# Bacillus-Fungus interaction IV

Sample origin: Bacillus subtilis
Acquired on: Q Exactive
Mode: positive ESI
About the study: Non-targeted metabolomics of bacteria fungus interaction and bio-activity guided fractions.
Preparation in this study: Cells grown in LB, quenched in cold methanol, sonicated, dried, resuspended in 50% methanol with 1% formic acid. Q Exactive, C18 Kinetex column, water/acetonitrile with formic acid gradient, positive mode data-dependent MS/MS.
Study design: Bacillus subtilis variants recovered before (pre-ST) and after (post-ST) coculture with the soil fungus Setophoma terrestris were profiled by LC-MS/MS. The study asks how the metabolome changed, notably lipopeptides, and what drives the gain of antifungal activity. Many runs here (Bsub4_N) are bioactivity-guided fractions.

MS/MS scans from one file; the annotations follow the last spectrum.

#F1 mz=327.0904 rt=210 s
#1 101.0056:1
#2 119.0161:1
#3 133.0648:3
#4 149.0598:12 = C9H9O2+ loss of C6H10O4S
#5 151.0755:2
#6 158.0728:2
#7 179.0706:9 = C10H11O3+ loss of C5H8O3S
#8 193.0497:100 = C10H9O4+ loss of C5H10O2S
#9 235.0968:37 = C13H15O4+ loss of C2H4O2S
#10 263.0740:2
#11 267.0686:2
#12 285.0402:2
#F2 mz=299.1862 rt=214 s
#1 79.0545:2
#2 81.0338:5 = C5H5O+
#3 81.0699:3
#4 83.0858:2
#5 85.0650:6 = C5H9O+
#6 93.0700:4
#7 95.0858:5 = C7H11+
#8 101.0235:7 = C4H5O3+ loss of C12H22O2
#9 107.0856:9 = C8H11+ loss of C8H16O5
#10 109.1012:6 = C8H13+ loss of C8H14O5
#11 111.0806:3
#12 119.0853:2
#13 121.1013:5 = C9H13+ loss of C7H14O5
#14 123.0808:2
#15 123.1170:3
#16 125.0963:36 = C8H13O+ loss of C8H14O4
#17 133.1017:5 = C10H13+ loss of C6H14O5
#18 135.0811:2
#19 137.0968:2
#20 137.1318:2
#21 139.1122:2
#22 151.1127:3
#23 153.0911:3
#24 161.0966:2
#25 163.1486:4 = C12H19+ loss of C4H8O5
#26 165.0909:2
#27 179.1075:2
#28 181.1589:100 = C12H21O+ loss of C4H6O4
#29 183.1017:17 = C10H15O3+ loss of C6H12O2
#30 187.7802:2
#31 195.1022:4 = C11H15O3+ loss of C5H12O2
#32 207.1020:2
#33 263.1652:5 = C16H23O3+ loss of 2 H2O
#34 267.1573:6
#35 281.1756:5 = C16H25O4+ loss of H2O
#36 299.1840:4 = C16H27O5+ (precursor)
#F3 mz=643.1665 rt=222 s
#1 135.0440:7 = C8H7O2+
#2 169.0493:5 = C8H9O4+
#3 193.0501:16 = C10H9O4+
#4 197.1686:5
#5 271.0241:7
#6 316.3923:5
#7 395.0767:19 = C21H15O8+
#8 441.0828:70 = C22H17O10+
#9 455.1014:8
#10 491.1349:12 = C27H23O9+ loss of C4H8O6
#11 501.1192:8 = C28H21O9+ loss of C3H10O6
#12 505.1139:15 = C27H21O10+ loss of C4H10O5
#13 519.1296:21 = C28H23O10+ loss of C3H8O5
#14 523.1246:10 = C27H23O11+ loss of C4H8O4
#15 525.1007:9
#16 537.1371:16
#17 547.1232:30 = C29H23O11+ loss of C2H8O4
#18 551.1201:17 = C28H23O12+ loss of C3H8O3
#19 565.1344:69 = C29H25O12+ loss of C2H6O3
#20 575.1167:8
#21 579.1510:36 = C30H27O12+ loss of CH2O2 + H2O
#22 583.1440:56 = C29H27O13+ loss of C2H4O2
#23 607.1452:14 = C31H27O13+ loss of 2 H2O
#24 611.9387:6
#25 625.1564:100 = C31H29O14+ loss of H2O
#26 643.1685:15 = C31H31O15+ (precursor)
#F4 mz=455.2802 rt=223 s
#1 109.1016:8 = C8H13+
#2 137.0963:15 = C9H13O+
#3 147.1170:5 = C11H15+
#4 149.0963:9 = C10H13O+
#5 155.1078:7 = C9H15O2+
#6 157.1012:6 = C12H13+
#7 165.0909:8 = C10H13O2+
#8 165.1281:6 = C11H17O+
#9 185.1328:9 = C14H17+
#10 185.2054:5
#11 193.1222:10 = C12H17O2+
#12 195.1015:20 = C11H15O3+
#13 195.1174:7 = C15H15+
#14 197.1328:30 = C15H17+
#15 199.1117:12 = C14H15O+
#16 209.1343:9
#17 217.1216:6
#18 221.1327:10 = C17H17+
#19 223.1481:13 = C17H19+
#20 225.1283:6 = C16H17O+
#21 227.1434:16 = C16H19O+
#22 235.1480:9 = C18H19+
#23 237.1277:14 = C17H17O+
#24 239.1433:16 = C17H19O+
#25 241.1598:9 = C17H21O+
#26 255.1382:10 = C17H19O2+
#27 257.1540:100 = C17H21O2+ loss of C11H18O3
#28 263.1452:7
#29 263.1791:6 = C20H23+ loss of C8H16O5
#30 265.1608:7
#31 281.1541:12 = C19H21O2+ loss of C9H18O3
#32 391.2606:8
#33 401.2500:6
#34 419.2604:9 = C28H35O3+ loss of 2 H2O
#35 437.2701:17 = C28H37O4+ loss of H2O
#36 445.1476:6
#F5 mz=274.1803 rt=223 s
#1 84.9603:6
#2 129.9960:8
#3 144.0444:23 = C9H6NO+ loss of C8H18O
#4 145.0483:42
#5 164.1074:8 = C10H14NO+ loss of C7H10O
#6 176.1075:40 = C11H14NO+ loss of C6H10O
#7 179.1372:6
#8 190.1228:68 = C12H16NO+ loss of C5H8O
#9 218.1540:11 = C14H20NO+ loss of C3H4O
#10 232.1686:7
#11 232.9278:17
#12 250.9399:9
#13 256.1700:50 = C17H22NO+ loss of H2O
#14 274.1801:100 = C17H24NO2+ (precursor)
#F6 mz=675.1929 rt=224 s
#1 123.0439:10 = C7H7O2+
#2 135.0436:14 = C8H7O2+
#3 141.0545:9 = C7H9O3+
#4 183.0657:10 = C9H11O4+
#5 193.0501:19 = C10H9O4+
#6 271.0243:9
#7 377.0651:10 = C21H13O7+
#8 395.0762:26 = C21H15O8+
#9 413.0882:20 = C21H17O9+
#10 455.0975:92 = C23H19O10+
#11 473.1099:33 = C23H21O11+
#12 477.1186:9 = C26H21O9+ loss of C6H14O7
#13 487.1028:8
#14 491.1352:17 = C27H23O9+ loss of C5H12O7
#15 501.1194:13
#16 505.1145:9
#17 519.1288:33
#18 533.1462:17 = C29H25O10+ loss of C3H10O6
#19 537.1406:33 = C28H25O11+ loss of C4H10O5
#20 547.1234:21 = C29H23O11+ loss of C3H12O5
#21 551.1561:19 = C29H27O11+ loss of C3H8O5
#22 555.1494:11 = C28H27O12+ loss of C4H8O4
#23 561.1402:45 = C30H25O11+ loss of C2H10O5
#24 565.1362:24 = C29H25O12+ loss of C3H10O4
#25 579.1505:92 = C30H27O12+ loss of C2H8O4
#26 583.1458:10 = C29H27O13+ loss of C3H8O3
#27 589.1340:18 = C31H25O12+ loss of CH10O4
#28 593.1625:10
#29 597.1610:100 = C30H29O13+ loss of C2H6O3
#30 603.1487:10 = C32H27O12+ loss of H8O4
#31 607.1431:10 = C31H27O13+ loss of CH8O3
#32 615.1717:77 = C30H31O14+ loss of C2H4O2
#33 621.1618:18 = C32H29O13+ loss of 3 H2O
#34 639.1716:98 = C32H31O14+ loss of 2 H2O
#35 657.1833:55 = C32H33O15+ loss of H2O
#36 675.1933:44 = C32H35O16+ (precursor)
#F7 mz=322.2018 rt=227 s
#1 85.0651:6 = C5H9O+
#2 120.0807:3
#3 162.0919:1
#4 174.1279:14 = C12H16N+ loss of C6H12O4
#5 187.0994:1
#6 202.1227:66 = C13H16NO+ loss of C5H12O3
#7 220.1335:100 = C13H18NO2+ loss of C5H10O2
#8 238.1440:3
#9 304.1909:3
#10 322.2017:5 = C18H28NO4+ (precursor)
#F8 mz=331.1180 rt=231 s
#1 111.0443:23 = C6H7O2+
#2 169.0993:5
#3 179.0716:5
#4 205.0502:10 = C11H9O4+ loss of C7H10O2
#5 221.0809:22 = C12H13O4+ loss of C6H6O2
#6 245.0819:5 = C14H13O4+ loss of C4H6O2
#7 247.0601:14 = C13H11O5+ loss of C5H8O
#8 265.0703:9 = C13H13O6+ loss of C5H6
#9 289.1067:46 = C16H17O5+ loss of C2H2O
#10 313.1078:41 = C18H17O5+ loss of H2O
#11 331.1178:100 = C18H19O6+ (precursor)
#F9 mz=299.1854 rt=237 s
#1 81.0336:3
#2 83.0858:4 = C6H11+
#3 85.0649:7 = C5H9O+
#4 93.0701:5 = C7H9+
#5 95.0855:6 = C7H11+
#6 101.0232:8 = C4H5O3+ loss of C12H22O2
#7 107.0858:8 = C8H11+ loss of C8H16O5
#8 109.1014:8 = C8H13+ loss of C8H14O5
#9 121.1012:6 = C9H13+ loss of C7H14O5
#10 125.0962:41 = C8H13O+ loss of C8H14O4
#11 161.0963:3
#12 163.1481:9 = C12H19+ loss of C4H8O5
#13 179.1065:3
#14 181.1588:100 = C12H21O+ loss of C4H6O4
#15 183.1017:15 = C10H15O3+ loss of C6H12O2
#16 195.1017:4
#17 281.1765:5
#18 299.1862:4 = C16H27O5+ (precursor)
#F10 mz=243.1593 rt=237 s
#1 83.0492:15 = C5H7O+ loss of C8H16O3
#2 83.0858:27 = C6H11+ loss of C7H12O4
#3 91.9264:3
#4 95.0859:6 = C7H11+ loss of C6H12O4
#5 97.1016:4
#6 105.0699:5 = C8H9+ loss of C5H14O4
#7 107.0854:4 = C8H11+ loss of C5H12O4
#8 115.9375:3
#9 121.1015:4
#10 123.0807:11 = C8H11O+ loss of C5H12O3
#11 125.0419:3
#12 125.0965:3
#13 127.1668:3
#14 137.0599:5
#15 143.0702:10 = C7H11O3+ loss of C6H12O
#16 151.0754:18
#17 155.0704:100 = C8H11O3+ loss of C5H12O
#18 161.1330:9 = C12H17+ loss of CH6O4
#19 167.0529:55
#20 169.0862:46 = C9H13O3+ loss of C4H10O
#21 179.1448:3
#22 189.1275:8 = C13H17O+ loss of 3 H2O
#23 193.0318:8
#24 199.0791:6
#25 207.1381:17 = C13H19O2+ loss of 2 H2O
#26 225.0580:26
#27 225.1488:65 = C13H21O3+ loss of H2O
#28 237.0314:3
#29 243.1594:83 = C13H23O4+ (precursor)
#F11 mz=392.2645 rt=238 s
#1 81.0701:3
#2 83.0128:2
#3 84.0446:8 = C4H6NO+
#4 90.0549:2
#5 95.0856:3
#6 96.0445:11 = C5H6NO+
#7 97.1012:2
#8 100.0393:5 = C4H6NO2+
#9 101.0234:4 = C4H5O3+
#10 102.0550:3
#11 104.0343:100 = C3H6NO3+
#12 109.1011:2
#13 112.0393:6 = C5H6NO2+
#14 114.0550:2
#15 119.0858:2
#16 128.0342:9 = C5H6NO3+
#17 130.0499:18 = C5H8NO3+
#18 134.0448:14 = C4H8NO4+
#19 140.0343:8 = C6H6NO3+
#20 148.0606:4
#21 149.0233:3
#22 158.0452:4
#23 176.0555:78 = C6H10NO5+
#24 194.0659:9 = C6H12NO6+ loss of C13H26O
#25 235.2057:4 = C16H27O+ loss of C3H11NO6
#26 248.2371:3
#27 276.2325:10 = C18H30NO+ loss of CH8O6
#28 290.2118:2
#29 292.2268:2
#30 294.2427:3
#31 303.1959:5 = C19H27O3+ loss of H11NO4
#32 310.2373:3
#33 328.2478:5 = C18H34NO4+ loss of CH2O2 + H2O
#34 338.2330:3
#35 356.2434:18 = C19H34NO5+ loss of 2 H2O
#36 374.2540:86 = C19H36NO6+ loss of H2O
#F12 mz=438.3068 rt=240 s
#1 81.0702:10 = C6H9+
#2 83.0492:2
#3 83.0857:16 = C6H11+
#4 85.0286:14 = C4H5O2+
#5 85.1013:10 = C6H13+
#6 93.0696:5 = C7H9+
#7 95.0856:10 = C7H11+
#8 97.0286:4 = C5H5O2+
#9 97.0650:8 = C6H9O+
#10 97.1013:8 = C7H13+
#11 107.0857:6 = C8H11+
#12 109.1011:11 = C8H13+
#13 111.0805:7 = C7H11O+
#14 111.1171:4 = C8H15+
#15 115.0756:6 = C6H11O2+
#16 121.1013:11 = C9H13+
#17 123.1169:7 = C9H15+
#18 125.0963:9 = C8H13O+
#19 127.0390:6 = C6H7O3+
#20 129.0909:6 = C7H13O2+
#21 135.1170:18 = C10H15+
#22 139.1120:10 = C9H15O+
#23 143.1069:8 = C8H15O2+
#24 145.0495:3
#25 149.1328:19 = C11H17+
#26 153.1277:10 = C10H17O+
#27 157.1226:5 = C9H17O2+
#28 157.1594:4 = C10H21O+
#29 163.1483:4 = C12H19+
#30 167.1432:10 = C11H19O+
#31 171.1381:6 = C10H19O2+
#32 181.1952:3
#33 185.1544:6 = C11H21O2+
#34 205.1951:60 = C15H25+
#35 223.2058:73 = C15H27O+
#36 241.2165:100 = C15H29O2+ loss of C6H15NO6
#F13 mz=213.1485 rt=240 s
#1 79.0545:1 = C6H7+ loss of C6H14O3
#2 81.0700:9 = C6H9+ loss of C6H12O3
#3 84.9598:3
#4 85.0650:56 = C5H9O+ loss of C7H12O2
#5 88.0758:3
#6 91.0543:3 = C7H7+ loss of C5H14O3
#7 93.0700:44 = C7H9+ loss of C5H12O3
#8 95.0492:2 = C6H7O+ loss of C6H14O2
#9 95.0856:28 = C7H11+ loss of C5H10O3
#10 107.0859:16 = C8H11+ loss of C4H10O3
#11 109.0648:5 = C7H9O+ loss of C5H12O2
#12 109.1012:13 = C8H13+ loss of C4H8O3
#13 111.0807:16 = C7H11O+ loss of C5H10O2
#14 119.0852:2 = C9H11+ loss of C3H10O3
#15 121.0647:3
#16 121.1013:12 = C9H13+ loss of C3H8O3
#17 123.0806:6 = C8H11O+ loss of C4H10O2
#18 123.1163:3
#19 125.0597:6 = C7H9O2+ loss of C5H12O
#20 131.0851:3
#21 135.0803:4 = C9H11O+ loss of C3H10O2
#22 135.1167:8 = C10H15+ loss of C2H6O3
#23 139.0754:61 = C8H11O2+ loss of C4H10O
#24 143.9969:2
#25 149.1326:33 = C11H17+ loss of CH2O2 + H2O
#26 151.1482:4 = C11H19+ loss of CH2O3
#27 153.0910:10
#28 159.1171:12
#29 167.1432:68 = C11H19O+ loss of CH2O2
#30 177.1278:17 = C12H17O+ loss of 2 H2O
#31 195.1381:100 = C12H19O2+ loss of H2O
#32 213.1484:90 = C12H21O3+ (precursor)
#F14 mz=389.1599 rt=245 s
#1 97.0284:1
#2 123.0441:3
#3 139.0754:1
#4 141.0547:4
#5 165.0548:25 = C9H9O3+
#6 181.0859:2
#7 183.0654:5 = C9H11O4+
#8 207.1018:100 = C12H15O3+ loss of C9H10O4
#9 209.0810:2
#10 221.1176:1
#11 249.1124:30 = C14H17O4+ loss of C7H8O3
#F15 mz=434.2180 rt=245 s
#1 123.0440:2
#2 141.0547:4 = C7H9O3+
#3 165.0548:17 = C9H9O3+
#4 176.0560:2
#5 181.0867:2
#6 183.0653:5 = C9H11O4+
#7 207.1018:100 = C12H15O3+
#8 209.0812:1
#9 221.1176:1
#10 249.1125:64 = C14H17O4+ loss of C9H15NO3
#11 347.1501:3
#12 389.1595:4
#F16 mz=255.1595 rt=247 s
#1 81.0700:11 = C6H9+ loss of C8H14O4
#2 85.0649:7 = C5H9O+ loss of C9H14O3
#3 93.0699:5 = C7H9+ loss of C7H14O4
#4 95.0502:5 = C6H7O+ loss of C8H16O3
#5 95.0856:6 = C7H11+ loss of C7H12O4
#6 97.0650:18 = C6H9O+ loss of C8H14O3
#7 107.0856:8 = C8H11+ loss of C6H12O4
#8 109.0649:19 = C7H9O+ loss of C7H14O3
#9 109.1014:5 = C8H13+ loss of C6H10O4
#10 111.0805:8 = C7H11O+ loss of C7H12O3
#11 116.9859:4
#12 121.0653:4 = C8H9O+ loss of C6H14O3
#13 121.1016:4 = C9H13+ loss of C5H10O4
#14 123.0807:4 = C8H11O+ loss of C6H12O3
#15 127.0752:10 = C7H11O2+ loss of C7H12O2
#16 132.1397:3
#17 135.1168:11
#18 137.0601:4 = C8H9O2+ loss of C6H14O2
#19 139.0756:59 = C8H11O2+ loss of C6H12O2
#20 145.1009:4
#21 149.0956:4 = C10H13O+ loss of C4H10O3
#22 153.0910:6 = C9H13O2+ loss of C5H10O2
#23 153.1277:10 = C10H17O+ loss of C4H6O3
#24 159.1174:10
#25 163.1118:18 = C11H15O+ loss of C3H8O3
#26 177.1276:18 = C12H17O+ loss of C2H6O3
#27 181.1225:69 = C11H17O2+ loss of C3H6O2
#28 195.1382:74 = C12H19O2+ loss of C2H4O2
#29 205.1226:61 = C13H17O2+ loss of CH6O2
#30 213.1755:4
#31 223.1331:100 = C13H19O3+ loss of CH4O
#32 255.1590:6 = C14H23O4+ (precursor)
#F17 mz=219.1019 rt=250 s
#1 91.0544:5 = C7H7+ loss of C6H8O3
#2 105.0700:28 = C8H9+ loss of C5H6O3
#3 107.0493:2
#4 115.0542:1
#5 117.0700:3
#6 119.0492:3
#7 119.0857:7 = C9H11+ loss of C4H4O3
#8 121.0649:12 = C8H9O+ loss of C5H6O2
#9 128.0620:5
#10 129.0699:2
#11 131.0493:2
#12 131.0855:3
#13 133.0649:17 = C9H9O+ loss of C4H6O2
#14 135.0803:3
#15 143.0856:7 = C11H11+ loss of C2H4O3
#16 145.0650:6 = C10H9O+ loss of C3H6O2
#17 145.1013:2
#18 146.0727:5
#19 147.0806:8 = C10H11O+ loss of C3H4O2
#20 149.0601:3
#21 158.0727:2
#22 159.0809:4
#23 160.0885:43 = C11H12O+•
#24 161.0964:4 = C11H13O+ loss of C2H2O2
#25 162.0675:2
#26 165.0550:4
#27 172.9527:2
#28 173.0966:6 = C12H13O+ loss of CH2O2
#29 175.1120:100 = C12H15O+ loss of CO2
#30 177.0551:2
#31 180.0416:2
#32 189.0545:2
#33 191.1068:11 = C12H15O2+ loss of CO
#34 201.0912:27 = C13H13O2+ loss of H2O
#35 204.0784:1
#36 219.1019:75 = C13H15O3+ (precursor)
#F18 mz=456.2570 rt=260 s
#1 91.9069:2
#2 110.0213:4 = C3H5NNaO2+
#3 136.0372:9 = C5H7NNaO2+
#4 152.0320:10 = C5H7NNaO3+
#5 154.0478:4
#6 170.0428:14 = C5H9NNaO4+
#7 198.0373:44 = C6H9NNaO5+
#8 240.0482:6 = C8H11NNaO6+
#9 258.0601:9
#10 272.9339:2
#11 279.1937:8 = C15H28NaO3+ loss of C6H11NO5
#12 291.1933:37 = C16H28NaO3+ loss of C5H11NO5
#13 309.2037:9 = C16H30NaO4+ loss of C5H9NO4
#14 320.2191:5 = C17H31NNaO3+ loss of C4H8O5
#15 334.2358:3
#16 343.1877:3
#17 348.2130:2
#18 350.2305:8 = C18H33NNaO4+ loss of C3H6O4
#19 358.2357:7
#20 376.2462:26 = C20H35NNaO4+ loss of CH4O4
#21 378.2260:14 = C19H33NNaO5+ loss of C2H6O3
#22 394.2573:11 = C20H37NNaO5+ loss of CH2O3
#23 396.2356:40 = C19H35NNaO6+ loss of C2H4O2
#24 420.2368:10
#25 438.2464:100 = C21H37NNaO7+ loss of H2O
#26 456.2569:53 = C21H39NNaO8+ (precursor)

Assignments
F1 (327.0904): Ion C15H19O6S+, likely [M+H]+ of C15H18O6S; structure open.
F2 (299.1862): The ion is C16H27O5+.
F3 (643.1665): Ion C31H31O15+, likely [M+H]+ of C31H30O15; structure open.
F4 (455.2802): Tentative composition C28H39O5+.
F5 (274.1803): The ion is C17H24NO2+.
F6 (675.1929): Ion C32H35O16+, likely [M+H]+ of C32H34O16; structure open.
Chance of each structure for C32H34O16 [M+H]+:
COC(=O)C1(C(O)C(C)CC(=O)O)CC(=O)c2c(ccc(-c3ccc(O)c4c3OC(C(=O)OC)(C(O)C(C)CC(=O)O)CC4=O)c2O)O1: 12%
COC(=O)C1(C(O)C(C)CC(=O)O)CC(=O)c2c(ccc(-c3ccc4c(c3O)C(=O)CC(C(=O)OC)(C(O)C(C)CC(=O)O)O4)c2O)O1: 9%
COC(=O)C12Oc3ccc(-c4ccc5c(c4O)C(=O)C4(O)C(O)CC(C)C(O)C4(C(=O)OC)O5)c(O)c3C(=O)C1(O)C(O)CC(C)C2O: 6%
not listed: 73%
F7 (322.2018): Ion C18H28NO4+, likely [M+H]+ of C18H27NO4; structure open.
F8 (331.1180): Ion C18H19O6+, likely [M+H]+ of C18H18O6; structure open.
F9 (299.1854): The ion is C16H27O5+.
F10 (243.1593): Ion C13H23O4+, likely [M+H]+ of C13H22O4; structure open.
F11 (392.2645): Ion C19H38NO7+, likely [M+H]+ of C19H37NO7; structure open.
F12 (438.3068): Ion C21H44NO8+, likely [M+NH4]+ of C21H40O8; structure open.
F13 (213.1485): Level 3: related to the [M+H]+ ion of 2-((1S)-1-Hydroxypentyl)-4-methoxy-2,3-dihydropyran-6-one, CCCCC(O)C1CC(OC)=CC(=O)O1, with +CH2 -O (-1.9793 Da). That gives C12H20O3 ([M+H]+). The formula is firmer than the structure.
F14 (389.1599): Ion C21H25O7+, likely [M+H]+ of C21H24O7; structure open.
F15 (434.2180): The ion is C23H32NO7+.
F16 (255.1595): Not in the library, but it fragments like Methyl jasmonate (CCC=CCC1C(=O)CCC1CC(=O)OC) offset by +30.0106 = +CH2O. Likely C14H22O4, observed as [M+H]+. The formula is firmer than the structure.
F17 (219.1019): The ion is C13H15O3+.
F18 (456.2570): Ion C21H39NNaO8+, likely [M+Na]+ of C21H39NO8; structure open.
